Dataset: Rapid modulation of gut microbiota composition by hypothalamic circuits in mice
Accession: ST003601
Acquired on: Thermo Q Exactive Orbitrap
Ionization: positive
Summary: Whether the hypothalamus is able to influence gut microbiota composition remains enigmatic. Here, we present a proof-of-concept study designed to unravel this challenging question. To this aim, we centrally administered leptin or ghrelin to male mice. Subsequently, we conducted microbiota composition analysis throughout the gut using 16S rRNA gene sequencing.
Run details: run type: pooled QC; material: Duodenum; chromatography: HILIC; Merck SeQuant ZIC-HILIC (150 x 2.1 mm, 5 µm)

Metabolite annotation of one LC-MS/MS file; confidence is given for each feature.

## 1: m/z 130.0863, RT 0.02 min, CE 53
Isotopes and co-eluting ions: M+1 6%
{"peaks": [[57.0702, 9, "C4H9+ (C2H3NO2 lost)"], [71.0129, 72, "C3H3O2+ (C3H9N lost)"], [74.0964, 5, "C4H12N+ (C2O2 lost)"], [85.0398, 11], [88.0394, 100, "C3H6NO2+ (C3H6 lost)"]]}
-> Ion formula C6H12NO2+; adduct and structure open. Estimated probability 1.00.

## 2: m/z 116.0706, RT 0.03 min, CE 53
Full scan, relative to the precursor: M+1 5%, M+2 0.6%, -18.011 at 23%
{"peaks": [[71.0129, 100, "C3H3O2+ (C2H7N lost)"], [88.0394, 90, "C3H6NO2+ (C2H4 lost)"], [116.0710, 11, "precursor"]]}
-> Ion formula C5H10NO2+; adduct and structure open. Estimated probability 1.00.
Ranked candidates for C5H6O2 [M+NH4]+: Ethyl propiolate, C#CC(=O)OCC 30%; other 70%

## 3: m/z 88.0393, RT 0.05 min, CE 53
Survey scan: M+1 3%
{"peaks": [[70.0651, 18], [71.0129, 100, "C3H3O2+ (NH3 lost)"], [88.0396, 21, "precursor"]]}
-> Ion formula C3H6NO2+; adduct and structure open. Estimated probability 1.00.

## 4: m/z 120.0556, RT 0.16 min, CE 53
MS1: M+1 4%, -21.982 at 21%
{"peaks": [[52.0187, 100, "C3H2N+ (C3H4N2 lost)"], [68.0374, 19], [79.0292, 73, "C4H3N2+ (C2H3N lost)"], [86.0979, 22], [92.0018, 66]]}
-> Ion formula C6H6N3+; adduct and structure open. Estimated probability 1.00.

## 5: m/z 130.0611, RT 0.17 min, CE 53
{"peaks": [[57.0703, 10], [71.0129, 87, "C3H3O2+ (CH5N3 lost)"], [74.0966, 9], [85.0398, 16, "C3H5N2O+ (CH3NO lost)"], [88.0394, 100, "C3H6NO2+ (CH2N2 lost)"]]}
-> Likely formula C4H7N3O2 ([M+H]+, ion C4H8N3O2+). Estimated probability 0.98.

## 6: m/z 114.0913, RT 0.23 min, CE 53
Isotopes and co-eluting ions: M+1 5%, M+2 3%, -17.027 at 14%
{"peaks": [[58.9891, 18], [60.0448, 27, "C2H6NO+ (C4H6 lost)"], [72.0808, 50, "C4H10N+ (C2H2O lost)"], [101.9801, 22], [114.0915, 100, "precursor"]]}
-> Ion formula C6H12NO+; adduct and structure open. Estimated probability 0.99.
Ranked candidates for C6H11NO [M+H]+: 1-(2,3-dimethylaziridin-1-yl)ethanone, CC(=O)N1C(C)C1C 12%; N-acetylpyrrolidine, CC(=O)N1CCCC1 7%; 5-ethyl-2-methylidene-1,3-oxazolidine, C=C1NCC(CC)O1 4%; other 77%

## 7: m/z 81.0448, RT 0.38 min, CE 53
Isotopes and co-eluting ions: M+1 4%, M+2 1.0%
{"peaks": [[53.9979, 46], [54.0342, 100, "C3H4N+ (HCN lost)"], [81.0449, 66, "precursor"]]}
-> Likely formula C4H4N2 ([M+H]+, ion C4H5N2+). Estimated probability 0.90.
Ranked candidates for C4H4N2 [M+H]+: Pyrimidine, c1cncnc1 30%; Pyrazine, c1cnccn1 17%; Succinonitrile, N#CCCC#N 9%; Pyridazine, c1ccnnc1 8%; cyclobut-3-ene-1,2-diimine, N=c1ccc1=N 6%; other 30%

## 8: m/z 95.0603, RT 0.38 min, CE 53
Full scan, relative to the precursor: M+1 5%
{"peaks": [[54.0343, 100, "C3H4N+ (C2H3N lost)"]]}
-> Ion formula C5H7N2+; adduct and structure open. Estimated probability 1.00.

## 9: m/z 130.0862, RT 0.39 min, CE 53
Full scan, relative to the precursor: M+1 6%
{"peaks": [[57.0703, 11, "C4H9+ (C2H3NO2 lost)"], [71.0129, 77, "C3H3O2+ (C3H9N lost)"], [74.0964, 9, "C4H12N+ (C2O2 lost)"], [85.0396, 14], [88.0394, 100, "C3H6NO2+ (C3H6 lost)"]]}
-> Ion formula C6H12NO2+; adduct and structure open. Estimated probability 1.00.

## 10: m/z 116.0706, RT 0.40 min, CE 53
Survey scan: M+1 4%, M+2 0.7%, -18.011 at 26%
{"peaks": [[71.0129, 100, "C3H3O2+ (C2H7N lost)"], [88.0394, 100, "C3H6NO2+ (C2H4 lost)"], [116.0710, 11, "precursor"]]}
-> Ion formula C5H10NO2+; adduct and structure open. Estimated probability 1.00.

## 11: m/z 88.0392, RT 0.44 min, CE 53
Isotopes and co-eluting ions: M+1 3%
{"peaks": [[70.0653, 16], [71.0130, 100, "C3H3O2+ (NH3 lost)"], [88.0393, 26, "precursor"]]}
-> Ion formula C3H6NO2+; adduct and structure open. Estimated probability 1.00.

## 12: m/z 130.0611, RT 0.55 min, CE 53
{"peaks": [[57.0702, 10], [71.0129, 90, "C3H3O2+ (CH5N3 lost)"], [74.0965, 11], [85.0398, 17, "C3H5N2O+ (CH3NO lost)"], [88.0394, 100, "C3H6NO2+ (CH2N2 lost)"]]}
-> Likely formula C4H7N3O2 ([M+H]+, ion C4H8N3O2+). Estimated probability 0.98.

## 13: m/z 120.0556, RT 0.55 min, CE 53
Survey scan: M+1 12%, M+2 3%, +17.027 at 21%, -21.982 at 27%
{"peaks": [[52.0186, 100, "C3H2N+ (C3H4N2 lost)"], [79.0292, 60, "C4H3N2+ (C2H3N lost)"], [92.0012, 72], [92.0063, 19], [111.1483, 22]]}
-> Ion formula C6H6N3+; adduct and structure open. Estimated probability 1.00.

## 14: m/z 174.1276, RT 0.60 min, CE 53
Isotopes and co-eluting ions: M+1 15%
{"peaks": [[50.9125, 9], [91.0544, 24, "C7H7+ (C5H9N lost)"], [117.0574, 18, "C8H7N+•"], [132.0813, 23, "C9H10N+ (C3H6 lost)"], [144.0809, 26, "C10H10N+ (C2H6 lost)"], [174.1283, 100, "precursor"]]}
-> Likely formula C12H15N ([M+H]+, ion C12H16N+). Estimated probability 0.95.
Ranked candidates for C12H15N [M+H]+: 2,2,4-Trimethyl-1,2-dihydroquinoline, CC1=CC(C)(C)Nc2ccccc21 41%; 7-(2-methylpropyl)-1H-indole, CC(C)Cc1cccc2cc[nH]c12 3%; other 56%

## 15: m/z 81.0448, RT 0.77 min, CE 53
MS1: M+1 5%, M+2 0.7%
{"peaks": [[53.9979, 48], [54.0342, 100, "C3H4N+ (HCN lost)"], [81.0448, 62, "precursor"]]}
-> Likely formula C4H4N2 ([M+H]+, ion C4H5N2+). Estimated probability 0.90.
Ranked candidates for C4H4N2 [M+H]+: Pyrimidine, c1cncnc1 30%; Pyrazine, c1cnccn1 17%; Succinonitrile, N#CCCC#N 9%; Pyridazine, c1ccnnc1 8%; cyclobut-3-ene-1,2-diimine, N=c1ccc1=N 6%; other 30%

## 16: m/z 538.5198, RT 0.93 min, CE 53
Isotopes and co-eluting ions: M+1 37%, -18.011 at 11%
{"peaks": [[55.0546, 11, "C4H7+"], [56.0499, 13, "C3H6N+"], [57.0703, 7, "C4H9+"], [65.0388, 6, "C5H5+"], [67.0419, 12], [67.0544, 15, "C5H7+"], [69.0701, 6, "C5H9+"], [79.0543, 14, "C6H7+"], [80.0496, 13, "C5H6N+"], [81.0574, 11], [81.0700, 9, "C6H9+"], [82.0652, 57, "C5H8N+"], [91.0543, 5, "C7H7+"], [93.0700, 7, "C7H9+"], [94.0652, 9, "C6H8N+"], [95.0493, 7, "C6H7O+"], [95.0730, 7], [95.0856, 7, "C7H11+"], [96.0808, 10, "C6H10N+"], [264.2686, 76, "C18H34N+"], [502.4988, 5, "C34H64NO+ (2 H2O lost)"], [520.5095, 100, "C34H66NO2+ (H2O lost)"]]}
-> Level 3: Cer 18:1;O2/16:0 | C34H67NO3 | [M+H]+.

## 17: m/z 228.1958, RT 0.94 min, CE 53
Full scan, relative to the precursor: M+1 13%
{"peaks": [[53.0025, 6, "C3HO+"], [53.0390, 5, "C4H5+"], [55.0546, 71, "C4H7+"], [57.0702, 6, "C4H9+"], [65.0389, 7, "C5H5+"], [67.0545, 100, "C5H7+"], [69.0700, 22, "C5H9+"], [71.0493, 5, "C4H7O+"], [79.0543, 20, "C6H7+"], [81.0700, 59, "C6H9+"], [83.0856, 27, "C6H11+"], [85.0648, 5, "C5H9O+"], [91.0543, 12, "C7H7+"], [93.0700, 13, "C7H9+"], [95.0856, 100, "C7H11+"], [97.0648, 5, "C6H9O+"], [97.1013, 18, "C7H13+"], [105.0700, 5, "C8H9+"], [107.0858, 6, "C8H11+"], [109.1013, 46, "C8H13+"], [111.0805, 6, "C7H11O+"], [119.0856, 7, "C9H11+"], [123.1166, 5, "C9H15+"], [129.0913, 4, "C7H13O2+ (C6H13N lost)"], [133.1010, 11, "C10H13+ (C3H13NO2 lost)"], [137.0966, 4], [147.1171, 5, "C11H15+ (C2H11NO2 lost)"], [151.1481, 7, "C11H19+ (C2H7NO2 lost)"], [175.1484, 42, "C13H19+ (2 H2O + NH3 lost)"], [193.1589, 27, "C13H21O+ (H2O + NH3 lost)"], [211.1693, 13, "C13H23O2+ (NH3 lost)"], [228.1960, 23, "precursor"]]}
-> Ion formula C13H26NO2+; adduct and structure open. Estimated probability 1.00.

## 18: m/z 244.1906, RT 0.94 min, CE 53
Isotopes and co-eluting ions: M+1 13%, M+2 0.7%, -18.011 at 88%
{"peaks": [[53.0026, 11], [53.0389, 13], [55.0182, 24, "C3H3O+"], [55.0546, 100, "C4H7+"], [57.0702, 12, "C4H9+"], [59.0368, 16], [65.0387, 14], [67.0545, 60, "C5H7+"], [69.0701, 46, "C5H9+"], [72.0446, 30], [79.0544, 48, "C6H7+"], [81.0699, 70, "C6H9+"], [83.0856, 49, "C6H11+"], [91.0543, 25, "C7H7+"], [92.0014, 11], [93.0700, 46, "C7H9+"], [95.0490, 17], [95.0857, 43, "C7H11+"], [97.0649, 22, "C6H9O+"], [97.1012, 20, "C7H13+"], [105.0702, 9, "C8H9+"], [107.0857, 28, "C8H11+"], [111.0807, 7, "C7H11O+"], [114.0920, 9, "C6H12NO+"], [119.0844, 9], [121.1014, 19, "C9H13+"], [131.0859, 17, "C10H11+"], [133.1014, 9], [147.1161, 8, "C11H15+ (C2H11NO3 lost)"], [163.1477, 38, "C12H19+ (CH7NO3 lost)"], [173.1331, 9, "C13H17+ (H9NO3 lost)"], [181.1586, 34, "C12H21O+ (CH5NO2 lost)"], [209.1783, 6], [226.1801, 17, "C13H24NO2+ (H2O lost)"], [227.1632, 7], [244.1904, 16, "precursor"]]}
-> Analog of Brassylic acid (O=C(O)CCCCCCCCCCCC(=O)O); mass difference -0.9840, +HN -O. 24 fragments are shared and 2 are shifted. Formula C13H25NO3, [M+H]+. Suggests O replaced by NH (such as acid to amide). The formula is firmer than the structure.
